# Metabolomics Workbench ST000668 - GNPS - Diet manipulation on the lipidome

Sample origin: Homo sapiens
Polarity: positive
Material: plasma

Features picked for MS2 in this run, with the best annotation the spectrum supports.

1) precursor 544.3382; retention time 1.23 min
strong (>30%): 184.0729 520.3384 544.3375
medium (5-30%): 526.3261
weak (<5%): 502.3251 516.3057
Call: Likely formula C28H50NO7P ([M+H]+, ion C28H51NO7P+). Class: Glycerophospholipids. Estimated probability 0.94.
Peaks:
m/z 184.0729 C5H15NO4P+
m/z 526.3261 C28H49NO6P+ (H2O lost)
m/z 544.3375 C28H51NO7P+ precursor

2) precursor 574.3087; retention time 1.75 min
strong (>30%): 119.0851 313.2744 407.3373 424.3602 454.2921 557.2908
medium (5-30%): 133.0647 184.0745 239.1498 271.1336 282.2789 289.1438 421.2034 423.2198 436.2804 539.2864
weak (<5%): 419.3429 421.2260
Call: No confident match or formula.

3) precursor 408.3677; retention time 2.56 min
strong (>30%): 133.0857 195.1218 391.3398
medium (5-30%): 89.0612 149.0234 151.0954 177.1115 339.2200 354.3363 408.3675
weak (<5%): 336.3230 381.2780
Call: Likely formula C22H46O5 ([M+NH4]+, ion C22H50NO5+). Class: Organooxygen compounds. Estimated probability 0.96.
Structure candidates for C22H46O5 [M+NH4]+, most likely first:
2-[2-[2-(2-tetradecoxyethoxy)ethoxy]ethoxy]ethanol, CCCCCCCCCCCCCCOCCOCCOCCOCCO 0.50
none of these 0.50
Peaks:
m/z 151.0954 C6H15O4+
m/z 195.1218 C8H19O5+
m/z 354.3363 C22H44NO2+ (3 H2O lost)
m/z 391.3398 C22H47O5+ (NH3 lost)
m/z 408.3675 C22H50NO5+ precursor

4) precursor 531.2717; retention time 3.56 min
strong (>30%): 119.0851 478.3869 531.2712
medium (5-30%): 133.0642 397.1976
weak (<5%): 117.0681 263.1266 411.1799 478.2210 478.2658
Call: Unknown.

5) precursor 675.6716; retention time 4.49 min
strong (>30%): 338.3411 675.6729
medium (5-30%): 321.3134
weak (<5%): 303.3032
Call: Composition C44H87N2O2+; not identified further. Class: Fatty Acyls. Estimated probability 0.98.
Peaks:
m/z 303.3032 C22H39+
m/z 321.3134 C22H41O+
m/z 338.3411 C22H44NO+
m/z 675.6729 C44H87N2O2+ precursor

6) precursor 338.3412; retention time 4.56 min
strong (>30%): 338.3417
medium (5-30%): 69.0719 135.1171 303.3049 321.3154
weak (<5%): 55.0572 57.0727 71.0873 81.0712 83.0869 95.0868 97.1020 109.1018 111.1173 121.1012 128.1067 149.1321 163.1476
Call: Composition C22H44NO+; not identified further. Class: Fatty Acyls. Estimated probability 1.00.
Peaks:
m/z 97.1020 C7H13+
m/z 109.1018 C8H13+
m/z 111.1173 C8H15+
m/z 121.1012 C9H13+
m/z 128.1067 C7H14NO+
m/z 135.1171 C10H15+
m/z 149.1321 C11H17+
m/z 163.1476 C12H19+
m/z 303.3049 C22H39+ (H2O + NH3 lost)
m/z 321.3154 C22H41O+ (NH3 lost)
m/z 338.3417 C22H44NO+ precursor

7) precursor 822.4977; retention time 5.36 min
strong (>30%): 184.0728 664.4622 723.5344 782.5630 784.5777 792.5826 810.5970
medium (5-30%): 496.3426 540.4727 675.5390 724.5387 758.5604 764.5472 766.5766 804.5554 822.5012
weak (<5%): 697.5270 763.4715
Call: Lipid: PC 40:12 (C48H72NO8P, [M+H]+).
Peaks:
m/z 184.0728 C5H15NO4P+
m/z 496.3426 C31H46NO4+
m/z 822.5012 C48H73NO8P+ precursor

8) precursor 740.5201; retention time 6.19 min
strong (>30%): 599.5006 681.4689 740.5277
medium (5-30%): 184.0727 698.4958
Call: The ion is best explained as C41H75NO8P+.
Peaks:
m/z 184.0727 C5H15NO4P+
m/z 599.5006 C39H67O4+
m/z 681.4689 C38H68NO7P+•
m/z 740.5277 C41H75NO8P+ precursor

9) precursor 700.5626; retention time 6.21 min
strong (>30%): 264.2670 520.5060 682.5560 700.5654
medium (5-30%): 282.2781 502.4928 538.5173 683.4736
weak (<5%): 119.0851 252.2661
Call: Precursor ion composition C40H79NO6P+; no structure assigned.
Peaks:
m/z 119.0851 C9H11+
m/z 264.2670 C18H34N+
m/z 282.2781 C18H36NO+
m/z 520.5060 C34H66NO2+
m/z 538.5173 C34H68NO3+
m/z 682.5560 C40H77NO5P+ (H2O lost)
m/z 700.5654 C40H79NO6P+ precursor

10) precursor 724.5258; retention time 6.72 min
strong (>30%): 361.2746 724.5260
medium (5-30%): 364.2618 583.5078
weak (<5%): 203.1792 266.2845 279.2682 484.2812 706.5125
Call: Composition C41H75NO7P+; not identified further. Class: Glycerophospholipids. Estimated probability 1.00.
Peaks:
m/z 361.2746 C23H37O3+
m/z 484.2812 C25H43NO6P+
m/z 583.5078 C39H67O3+
m/z 724.5260 C41H75NO7P+ precursor

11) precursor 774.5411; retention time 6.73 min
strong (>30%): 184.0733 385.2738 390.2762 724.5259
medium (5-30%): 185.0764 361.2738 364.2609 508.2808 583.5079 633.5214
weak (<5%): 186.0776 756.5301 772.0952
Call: Composition C45H77NO7P+; not identified further. Class: Glycerophospholipids. Estimated probability 0.99.
Peaks:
m/z 184.0733 C5H15NO4P+
m/z 361.2738 C23H37O3+
m/z 385.2738 C25H37O3+
m/z 508.2808 C27H43NO6P+
m/z 583.5079 C39H67O3+
m/z 724.5259 C41H75NO7P+ (C4H2 lost)

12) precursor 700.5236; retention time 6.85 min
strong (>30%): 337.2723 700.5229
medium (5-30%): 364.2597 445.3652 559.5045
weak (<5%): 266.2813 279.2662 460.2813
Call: Composition C39H75NO7P+; not identified further. Class: Glycerophospholipids. Estimated probability 1.00.
Peaks:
m/z 337.2723 C21H37O3+
m/z 364.2597 C18H39NO4P+
m/z 445.3652 C29H49O3+
m/z 460.2813 C23H43NO6P+
m/z 559.5045 C37H67O3+
m/z 700.5229 C39H75NO7P+ precursor

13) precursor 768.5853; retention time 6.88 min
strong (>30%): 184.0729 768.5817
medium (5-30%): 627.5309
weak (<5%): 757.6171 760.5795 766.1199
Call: [M+H]+ of PC O-36:4, C44H82NO7P (rule-based lipid annotation). Only the total of carbons and double bonds is known.
Peaks:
m/z 184.0729 C5H15NO4P+
m/z 627.5309 C41H71O4+
m/z 768.5817 C44H83NO7P+ precursor

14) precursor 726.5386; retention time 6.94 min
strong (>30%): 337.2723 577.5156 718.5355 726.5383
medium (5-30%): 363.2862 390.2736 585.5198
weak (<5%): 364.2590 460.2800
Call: Likely formula C41H76NO7P ([M+H]+, ion C41H77NO7P+). Class: Glycerophospholipids. Estimated probability 0.97.
Peaks:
m/z 337.2723 C21H37O3+
m/z 364.2590 C18H39NO4P+
m/z 390.2736 C20H41NO4P+
m/z 577.5156 C37H69O4+
m/z 585.5198 C39H69O3+
m/z 726.5383 C41H77NO7P+ precursor

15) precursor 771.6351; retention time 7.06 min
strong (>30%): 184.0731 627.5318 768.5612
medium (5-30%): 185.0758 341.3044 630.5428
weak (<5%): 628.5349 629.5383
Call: sphingomyelin; SM 39:2;O2; C44H87N2O6P; [M+H]+.
Peaks:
m/z 184.0731 C5H15NO4P+
m/z 341.3044 C21H41O3+

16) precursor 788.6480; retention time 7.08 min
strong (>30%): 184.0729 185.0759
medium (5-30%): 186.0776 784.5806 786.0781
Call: [M+H]+ of PC O-37:1, C45H90NO7P (rule-based lipid annotation).
Peaks:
m/z 184.0729 C5H15NO4P+

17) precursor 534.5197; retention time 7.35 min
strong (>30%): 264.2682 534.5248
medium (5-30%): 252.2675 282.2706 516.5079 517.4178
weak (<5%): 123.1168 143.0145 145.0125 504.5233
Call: Formula only (level 4): ion C35H68NO2+; adduct uncertain.
Peaks:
m/z 252.2675 C17H34N+
m/z 264.2682 C18H34N+
m/z 534.5248 C35H68NO2+ precursor

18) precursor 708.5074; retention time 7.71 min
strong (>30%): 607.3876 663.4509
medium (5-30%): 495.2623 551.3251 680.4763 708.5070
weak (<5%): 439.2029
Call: Unassigned.

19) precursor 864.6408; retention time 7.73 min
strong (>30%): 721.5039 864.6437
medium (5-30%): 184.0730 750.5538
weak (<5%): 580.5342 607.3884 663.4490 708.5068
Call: phosphatidylcholine; PC 42:5; C50H90NO8P; [M+H]+. Sum composition; the individual chains are not resolved.
Peaks:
m/z 184.0730 C5H15NO4P+
m/z 721.5039 C41H72NO7P+•
m/z 864.6437 C50H91NO8P+ precursor

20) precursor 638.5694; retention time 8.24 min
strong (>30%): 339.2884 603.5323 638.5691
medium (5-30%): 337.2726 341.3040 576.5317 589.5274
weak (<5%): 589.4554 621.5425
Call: Composition C39H76NO5+; not identified further. Class: Glycerolipids. Estimated probability 1.00.
Peaks:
m/z 337.2726 C21H37O3+
m/z 339.2884 C21H39O3+
m/z 341.3040 C21H41O3+
m/z 576.5317 C37H70NO3+ (C2H6O2 lost)
m/z 603.5323 C39H71O4+ (H2O + NH3 lost)
m/z 621.5425 C39H73O5+ (NH3 lost)
m/z 638.5691 C39H76NO5+ precursor

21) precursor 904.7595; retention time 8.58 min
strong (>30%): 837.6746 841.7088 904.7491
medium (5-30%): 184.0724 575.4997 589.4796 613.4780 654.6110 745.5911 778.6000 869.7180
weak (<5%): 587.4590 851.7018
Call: Composition C55H102NO8+; not identified further. Class: Glycerolipids. Estimated probability 0.91.
Peaks:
m/z 184.0724 C9H12O4+•
m/z 575.4997 C37H67O4+
m/z 589.4796 C37H65O5+
m/z 841.7088 C53H95NO6+•
m/z 869.7180 C55H97O7+ (H2O + NH3 lost)
m/z 904.7491 C55H102NO8+ precursor

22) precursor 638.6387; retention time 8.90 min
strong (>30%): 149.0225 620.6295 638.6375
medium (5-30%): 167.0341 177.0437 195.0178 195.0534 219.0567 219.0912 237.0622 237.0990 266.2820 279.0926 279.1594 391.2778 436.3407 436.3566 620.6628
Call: Unassigned.

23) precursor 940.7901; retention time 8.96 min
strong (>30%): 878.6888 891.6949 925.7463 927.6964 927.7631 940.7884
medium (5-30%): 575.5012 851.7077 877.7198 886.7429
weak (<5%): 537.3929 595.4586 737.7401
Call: Unassigned.

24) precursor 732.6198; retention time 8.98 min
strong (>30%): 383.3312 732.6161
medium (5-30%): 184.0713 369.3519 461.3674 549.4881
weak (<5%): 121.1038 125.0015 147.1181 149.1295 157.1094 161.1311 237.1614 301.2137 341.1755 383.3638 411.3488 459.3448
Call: Unassigned.

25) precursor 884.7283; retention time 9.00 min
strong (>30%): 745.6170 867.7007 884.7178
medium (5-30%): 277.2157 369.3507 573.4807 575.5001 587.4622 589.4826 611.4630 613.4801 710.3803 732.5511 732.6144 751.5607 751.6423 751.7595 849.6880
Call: Composition C55H98NO7+; not identified further. Class: Glycerolipids. Estimated probability 0.98.
Peaks:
m/z 277.2157 C18H29O2+
m/z 369.3507 C27H45+
m/z 575.5001 C37H67O4+
m/z 587.4622 C37H63O5+
m/z 589.4826 C37H65O5+
m/z 611.4630 C39H63O5+
m/z 613.4801 C39H65O5+
m/z 732.6144 C45H82NO6+
m/z 745.6170 C46H83NO6+•
m/z 751.7595 C52H97NO+•
m/z 867.7007 C55H95O7+ (NH3 lost)

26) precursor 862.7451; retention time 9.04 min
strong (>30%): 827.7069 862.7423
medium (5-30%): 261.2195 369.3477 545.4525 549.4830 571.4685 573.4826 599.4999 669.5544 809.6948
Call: Likely formula C53H96O7 ([M+NH4]+, ion C53H100NO7+). Estimated probability 0.93.
Peaks:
m/z 261.2195 C18H29O+
m/z 545.4525 C35H61O4+
m/z 809.6948 C53H93O5+ (2 H2O + NH3 lost)
m/z 827.7069 C53H95O6+ (H2O + NH3 lost)
m/z 862.7423 C53H100NO7+ precursor

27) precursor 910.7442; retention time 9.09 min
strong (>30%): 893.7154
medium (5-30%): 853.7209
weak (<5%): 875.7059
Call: Composition C55H101NNaO7+; not identified further. Another ion of the same compound would help confirm this. Estimated probability 0.97.
Peaks:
m/z 893.7154 C55H98NaO7+ (NH3 lost)

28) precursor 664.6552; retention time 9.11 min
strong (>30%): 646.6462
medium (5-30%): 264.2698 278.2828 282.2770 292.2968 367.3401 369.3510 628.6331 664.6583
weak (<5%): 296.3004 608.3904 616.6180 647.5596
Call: Likely formula C43H85NO3 ([M+H]+, ion C43H86NO3+). Class: Sphingolipids. Estimated probability 0.96.
Peaks:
m/z 264.2698 C18H34N+
m/z 278.2828 C19H36N+
m/z 282.2770 C18H36NO+
m/z 646.6462 C43H84NO2+ (H2O lost)
m/z 664.6583 C43H86NO3+ precursor

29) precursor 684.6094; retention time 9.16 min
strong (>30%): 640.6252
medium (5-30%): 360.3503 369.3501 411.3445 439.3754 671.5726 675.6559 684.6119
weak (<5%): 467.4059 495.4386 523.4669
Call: Composition C41H82NO6+; not identified further. Class: Glycerolipids. Estimated probability 0.95.
Peaks:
m/z 369.3501 C27H45+
m/z 411.3445 C25H47O4+
m/z 439.3754 C27H51O4+
m/z 467.4059 C29H55O4+
m/z 640.6252 C40H82NO4+ (CO2 lost)
m/z 684.6119 C41H82NO6+ precursor
